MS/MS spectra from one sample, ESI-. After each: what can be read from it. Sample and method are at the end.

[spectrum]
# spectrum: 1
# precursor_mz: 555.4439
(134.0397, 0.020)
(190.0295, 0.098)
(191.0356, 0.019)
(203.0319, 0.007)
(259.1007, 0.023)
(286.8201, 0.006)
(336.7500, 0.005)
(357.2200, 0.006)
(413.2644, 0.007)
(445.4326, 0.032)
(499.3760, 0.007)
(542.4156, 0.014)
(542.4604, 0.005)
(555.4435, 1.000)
Unassigned. Retention 6.0 min. Energy setting: 20.

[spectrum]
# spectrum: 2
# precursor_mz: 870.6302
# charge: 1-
(152.9933, 0.372)
(279.2277, 0.134)
(279.2431, 0.126)
(367.3532, 0.909)
(368.3454, 0.106)
(368.3653, 0.165)
(415.2286, 0.080)
(503.3281, 0.198)
(503.3533, 0.253) = C27H52O6P-
(504.3552, 0.123)
(521.3594, 0.206) = C27H54O7P-
(783.5861, 0.858)
(783.6580, 0.242)
(784.5750, 0.099)
(784.6163, 0.208)
(785.7568, 0.219)
(787.3047, 0.103)
(870.6284, 1.000) = C48H89NO10P- (precursor)
C48H89NO10P-; most likely C48H90NO10P as [M-H]-. No structure assigned. Class: Glycerophospholipids. Retention 5.5 min. Energy setting: 20.

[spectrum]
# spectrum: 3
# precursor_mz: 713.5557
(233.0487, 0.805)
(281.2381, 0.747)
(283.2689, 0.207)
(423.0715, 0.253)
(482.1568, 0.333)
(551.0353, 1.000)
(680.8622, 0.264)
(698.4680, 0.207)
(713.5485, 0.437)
No annotation. Retention 5.4 min. Energy setting: 20.

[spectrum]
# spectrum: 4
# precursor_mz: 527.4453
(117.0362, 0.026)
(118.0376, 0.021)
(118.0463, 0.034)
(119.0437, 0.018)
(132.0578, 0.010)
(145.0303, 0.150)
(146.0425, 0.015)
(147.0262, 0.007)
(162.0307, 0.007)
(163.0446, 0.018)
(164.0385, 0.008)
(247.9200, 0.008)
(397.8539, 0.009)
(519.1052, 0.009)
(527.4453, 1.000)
No annotation. Retention 5.9 min. Energy setting: 20.

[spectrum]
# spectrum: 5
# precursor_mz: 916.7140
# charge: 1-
(101.0220, 0.041)
(119.0309, 0.044)
(131.0342, 0.057) = C5H7O4-
(137.0173, 0.083)
(179.0577, 0.216) = C6H11O6-
(179.0651, 0.091)
(366.3917, 0.093)
(411.3839, 0.044) = C26H51O3-
(466.4338, 0.155)
(467.4291, 0.153) = C33H55O-
(708.6636, 0.044) = C48H86NO2-
(870.7073, 1.000) = C50H96NO10- loss of CH2O2
(870.7860, 0.067)
(871.7119, 0.970)
(872.7543, 0.099)
Ion formula C51H98NO12-; adduct and structure open. Retention 5.7 min. Energy setting: 20.

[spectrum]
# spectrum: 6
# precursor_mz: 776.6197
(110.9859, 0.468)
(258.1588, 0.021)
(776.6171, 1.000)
Not annotated. Retention 4.9 min. Energy setting: 20.

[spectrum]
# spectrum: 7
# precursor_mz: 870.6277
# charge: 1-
(152.9957, 0.539) = C3H6O5P-
(154.0041, 0.051)
(279.2310, 0.377) = C18H31O2-
(367.3515, 1.000)
(368.3638, 0.320)
(415.2310, 0.129)
(449.3785, 0.048)
(503.3536, 0.180) = C27H52O6P-
(504.3588, 0.329)
(521.3610, 0.121) = C27H54O7P-
(783.5908, 0.744) = C45H84O8P- loss of C3H5NO2
(784.5963, 0.316)
(785.6060, 0.085) = C45H86O8P- loss of C3H3NO2
(805.4631, 0.560)
(870.6217, 0.897) = C48H89NO10P- (precursor)
[M-H]- of PS 42:2, C48H90NO10P. Retention 5.5 min. Energy setting: 20.

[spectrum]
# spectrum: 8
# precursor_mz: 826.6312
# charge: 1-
(279.2343, 1.000) = C18H31O2-
(279.3177, 0.059)
(280.2355, 0.090)
(367.3596, 0.366) = C24H47O2-
(368.3597, 0.069)
(564.3882, 0.059)
(826.6295, 0.346) = C47H89NO8P- (precursor)
phosphatidylethanolamine; PE 18:2_24:0; C47H90NO8P; [M-H]-. Chain lengths come from the fragments; sn-positions and double-bond positions are open. Retention 6.0 min. Energy setting: 20.

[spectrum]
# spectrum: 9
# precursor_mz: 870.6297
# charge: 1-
(152.9932, 0.103)
(279.2333, 0.315) = C18H31O2-
(280.2451, 0.047)
(367.3580, 1.000) = C24H47O2-
(368.3668, 0.189)
(414.2145, 0.044)
(415.2413, 0.094)
(437.2716, 0.217)
(503.3461, 0.542)
(504.3397, 0.068)
(504.3775, 0.047)
(521.3547, 0.347) = C30H49O7-
(783.6005, 0.771)
(784.5574, 0.230) = C43H79NO9P- loss of C5H10O
(784.6083, 0.124)
(831.1429, 0.042)
(870.6204, 0.431) = C48H89NO10P- (precursor)
phosphatidylserine; PS 18:2_24:0; C48H90NO10P; [M-H]-. Retention 5.5 min. Energy setting: 20.

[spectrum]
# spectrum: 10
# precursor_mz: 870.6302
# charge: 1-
(152.9946, 0.542) = C3H6O5P-
(170.9976, 0.044)
(178.8400, 0.043)
(278.2261, 0.050)
(279.2338, 0.224) = C18H31O2-
(367.3623, 0.821) = C24H47O2-
(368.3628, 0.347)
(407.9881, 0.056)
(415.2061, 0.053)
(415.2285, 0.124)
(416.2329, 0.050)
(503.3470, 0.339)
(504.3774, 0.052)
(521.3597, 0.151) = C27H54O7P-
(783.5953, 0.552)
(784.6068, 0.326)
(824.6727, 0.054)
(870.6177, 1.000) = C48H89NO10P- (precursor)
Fragments are those of a phosphatidylserine. Mass fits PS 18:2_24:0, C48H90NO10P, as [M-H]-. Double-bond positions are not determined. Retention 5.5 min. Energy setting: 20.

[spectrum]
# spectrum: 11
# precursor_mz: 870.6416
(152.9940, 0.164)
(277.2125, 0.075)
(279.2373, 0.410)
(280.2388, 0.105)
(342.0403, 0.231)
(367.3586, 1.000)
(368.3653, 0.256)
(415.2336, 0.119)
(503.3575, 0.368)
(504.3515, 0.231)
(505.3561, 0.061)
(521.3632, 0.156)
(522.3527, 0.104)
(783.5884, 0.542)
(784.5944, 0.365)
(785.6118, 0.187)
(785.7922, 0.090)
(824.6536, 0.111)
No annotation. Retention 5.5 min. Energy setting: 20.

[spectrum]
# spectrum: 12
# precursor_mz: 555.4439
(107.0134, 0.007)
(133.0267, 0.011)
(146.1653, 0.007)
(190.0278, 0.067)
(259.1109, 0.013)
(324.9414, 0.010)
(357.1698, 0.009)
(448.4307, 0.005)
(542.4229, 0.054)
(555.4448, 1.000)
No annotation. Retention 6.0 min. Energy setting: 20.

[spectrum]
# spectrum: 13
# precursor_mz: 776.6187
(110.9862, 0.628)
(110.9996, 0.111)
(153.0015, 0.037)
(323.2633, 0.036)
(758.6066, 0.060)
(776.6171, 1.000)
Unknown. Retention 4.9 min. Energy setting: 20.

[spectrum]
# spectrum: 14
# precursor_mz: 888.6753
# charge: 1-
(101.0282, 0.066)
(119.0297, 0.066)
(367.3465, 0.050)
(438.3920, 0.119) = C27H52NO3-
(634.7246, 0.061)
(663.5938, 0.057) = C42H79O5-
(842.6768, 1.000) = C48H92NO10- loss of CH2O2
(843.5460, 0.073)
(843.6062, 0.082)
(843.6807, 0.484)
(843.8398, 0.052)
Ion formula C49H94NO12-; adduct and structure open. Class: Sphingolipids. Retention 5.3 min. Energy setting: 20.

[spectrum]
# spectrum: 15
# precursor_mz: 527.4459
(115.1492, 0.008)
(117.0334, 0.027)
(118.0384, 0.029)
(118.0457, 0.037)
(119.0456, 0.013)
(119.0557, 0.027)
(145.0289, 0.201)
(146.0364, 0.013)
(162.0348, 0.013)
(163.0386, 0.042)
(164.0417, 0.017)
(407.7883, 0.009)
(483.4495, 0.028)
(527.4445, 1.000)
No confident match or formula. Retention 5.9 min. Energy setting: 20.

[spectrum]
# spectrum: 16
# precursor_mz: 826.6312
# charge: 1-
(279.2345, 1.000) = C18H31O2-
(280.2413, 0.106)
(367.3611, 0.359) = C24H47O2-
(367.4268, 0.055)
(368.3571, 0.223) = C23H46NO2-
(564.4161, 0.047) = C33H59NO4P-
(826.6295, 0.383) = C47H89NO8P- (precursor)
Level 3: PE 18:2_24:0 | C47H90NO8P | [M-H]-. Retention 6.0 min. Energy setting: 20.

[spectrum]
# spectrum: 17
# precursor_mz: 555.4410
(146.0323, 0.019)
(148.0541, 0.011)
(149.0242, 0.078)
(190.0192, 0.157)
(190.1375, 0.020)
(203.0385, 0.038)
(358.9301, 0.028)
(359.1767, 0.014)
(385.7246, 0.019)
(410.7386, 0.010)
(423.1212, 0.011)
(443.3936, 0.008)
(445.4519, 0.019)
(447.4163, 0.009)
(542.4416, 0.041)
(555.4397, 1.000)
No confident match or formula. Retention 6.0 min. Energy setting: 20.

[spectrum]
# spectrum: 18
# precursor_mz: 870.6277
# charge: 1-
(152.9906, 0.158)
(279.2318, 0.204) = C18H31O2-
(280.2318, 0.110) = C17H30NO2-
(280.2495, 0.059)
(367.3559, 1.000) = C24H47O2-
(368.3628, 0.246)
(398.0087, 0.066)
(503.3508, 0.385) = C27H52O6P-
(504.3553, 0.140)
(521.3723, 0.233)
(521.3973, 0.094) = C28H58O6P-
(522.3511, 0.067)
(783.5955, 0.716)
(784.5757, 0.214)
(785.5762, 0.083)
(811.6115, 0.068)
(870.6325, 0.357) = C48H89NO10P- (precursor)
PS 18:2_24:0, C48H90NO10P, [M-H]-; phosphatidylserine by its class-specific fragments. Retention 5.5 min. Energy setting: 20.

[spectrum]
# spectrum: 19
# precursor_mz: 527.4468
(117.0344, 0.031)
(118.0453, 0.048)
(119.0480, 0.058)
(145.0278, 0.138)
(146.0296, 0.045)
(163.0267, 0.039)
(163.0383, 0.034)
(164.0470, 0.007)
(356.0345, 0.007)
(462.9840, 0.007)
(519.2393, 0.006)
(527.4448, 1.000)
Not annotated. Retention 5.9 min. Energy setting: 20.

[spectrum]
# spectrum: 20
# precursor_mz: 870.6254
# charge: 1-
(152.9964, 0.312) = C3H6O5P-
(279.2316, 0.212) = C18H31O2-
(279.2508, 0.070)
(280.2283, 0.068) = C17H30NO2-
(367.3568, 1.000) = C24H47O2-
(368.3615, 0.192)
(503.3422, 0.492)
(504.3588, 0.215)
(521.3561, 0.328)
(522.3766, 0.106)
(644.5960, 0.077)
(645.5944, 0.074)
(783.5829, 0.653)
(784.5782, 0.166)
(784.6188, 0.237) = C45H87NO7P- loss of C3H2O3
(824.6726, 0.356)
(825.6509, 0.109)
(870.6373, 0.837)
Lipid: PS 18:2_24:0 (C48H90NO10P, [M-H]-). Retention 5.4 min. Energy setting: 20.

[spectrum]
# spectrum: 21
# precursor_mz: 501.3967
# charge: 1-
(133.0307, 0.733) = C8H5O2-
(134.0361, 0.159)
(149.0306, 0.042)
(162.0292, 0.072)
(175.0423, 0.078) = C10H7O3-
(177.0183, 0.147) = C9H5O4-
(233.1386, 0.041)
(261.1209, 0.031)
(275.1172, 0.034)
(364.8818, 0.047)
(373.2366, 0.044) = C23H33O4-
(415.3109, 0.047)
(426.8395, 0.055)
(486.3728, 0.743)
(487.3756, 0.409) = C31H51O4- loss of CH2
(487.4618, 0.035)
(487.5710, 0.070)
(501.3946, 1.000) = C32H53O4- (precursor)
C32H53O4-; most likely C32H54O4 as [M-H]-. No structure assigned. Class: Cinnamic acids and derivatives. Retention 4.8 min. Energy setting: 20.
Possible structures for C32H54O4 [M-H]- (probability): Docosyl trans-ferulate, CCCCCCCCCCCCCCCCCCCCCCOC(=O)C=Cc1ccc(O)c(OC)c1: 44%; something else: 56%

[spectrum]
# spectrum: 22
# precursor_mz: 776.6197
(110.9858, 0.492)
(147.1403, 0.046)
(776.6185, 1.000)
No confident match or formula. Retention 4.9 min. Energy setting: 20.

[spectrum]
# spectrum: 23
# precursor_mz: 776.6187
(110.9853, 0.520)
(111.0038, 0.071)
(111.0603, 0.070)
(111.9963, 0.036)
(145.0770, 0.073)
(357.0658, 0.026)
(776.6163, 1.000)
Unassigned. Retention 4.9 min. Energy setting: 20.

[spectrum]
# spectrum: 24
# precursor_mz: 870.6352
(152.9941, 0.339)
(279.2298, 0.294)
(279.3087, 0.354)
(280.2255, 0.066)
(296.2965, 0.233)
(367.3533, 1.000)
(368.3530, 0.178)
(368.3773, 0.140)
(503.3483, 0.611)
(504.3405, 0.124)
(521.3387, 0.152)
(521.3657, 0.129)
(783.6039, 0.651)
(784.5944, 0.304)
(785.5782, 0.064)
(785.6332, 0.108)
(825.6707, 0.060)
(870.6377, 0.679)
Unassigned. Retention 5.4 min. Energy setting: 20.

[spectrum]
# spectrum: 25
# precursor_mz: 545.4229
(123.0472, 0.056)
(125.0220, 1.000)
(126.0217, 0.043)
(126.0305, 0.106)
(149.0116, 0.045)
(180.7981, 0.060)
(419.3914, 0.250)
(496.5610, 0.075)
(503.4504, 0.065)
Unassigned. Retention 5.0 min. Energy setting: 20.

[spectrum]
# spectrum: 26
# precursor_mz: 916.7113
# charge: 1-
(466.4370, 0.068)
(870.7053, 1.000) = C50H96NO10- loss of CH2O2
(871.7102, 0.430)
(872.6624, 0.058)
(872.7206, 0.135) = C50H98NO10- loss of CO2
Ion formula C51H98NO12-; adduct and structure open. Class: Sphingolipids. Retention 5.8 min. Energy setting: 20.

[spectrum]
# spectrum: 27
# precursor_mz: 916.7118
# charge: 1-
(101.0223, 0.050)
(466.4153, 0.231)
(467.4467, 0.045) = C30H59O3-
(829.3232, 0.046)
(870.7075, 1.000) = C50H96NO10- loss of CH2O2
(871.7087, 0.552)
(872.7315, 0.068) = C50H98NO10- loss of CO2
Ion formula C51H98NO12-; adduct and structure open. Retention 5.8 min. Energy setting: 20.

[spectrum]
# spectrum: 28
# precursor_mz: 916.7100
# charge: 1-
(101.0222, 0.064)
(179.0595, 0.155)
(180.0664, 0.139) = C9H10NO3-
(267.0616, 0.076)
(463.1534, 0.060)
(466.4359, 0.368)
(690.6269, 0.116) = C40H84NO7-
(870.7109, 1.000) = C50H96NO10- loss of CH2O2
(871.6995, 0.982) = C50H95O11- loss of CH3NO
(872.7179, 0.094)
(886.3156, 0.068)
Ion formula C51H98NO12-; adduct and structure open. Class: Sphingolipids. Retention 5.7 min. Energy setting: 20.

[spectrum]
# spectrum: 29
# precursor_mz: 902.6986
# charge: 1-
(101.0211, 0.046)
(119.0310, 0.048)
(139.9113, 0.329)
(149.0435, 0.050)
(452.4440, 0.048) = C29H58NO2-
(500.1965, 0.051)
(546.6827, 0.046)
(676.6664, 0.069) = C44H86NO3-
(733.6110, 0.046)
(819.0166, 0.041)
(856.6888, 1.000) = C49H94NO10- loss of CH2O2
(857.6863, 0.543)
(858.6797, 0.165)
Ion formula C50H96NO12-; adduct and structure open. Class: Sphingolipids. Retention 5.5 min. Energy setting: 20.

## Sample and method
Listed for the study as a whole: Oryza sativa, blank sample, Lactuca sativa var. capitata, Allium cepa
MS platform: Waters Xevo G2 Q-Tof
Sample: tissue: pericarp; organism: Ananas comosus
Dataset: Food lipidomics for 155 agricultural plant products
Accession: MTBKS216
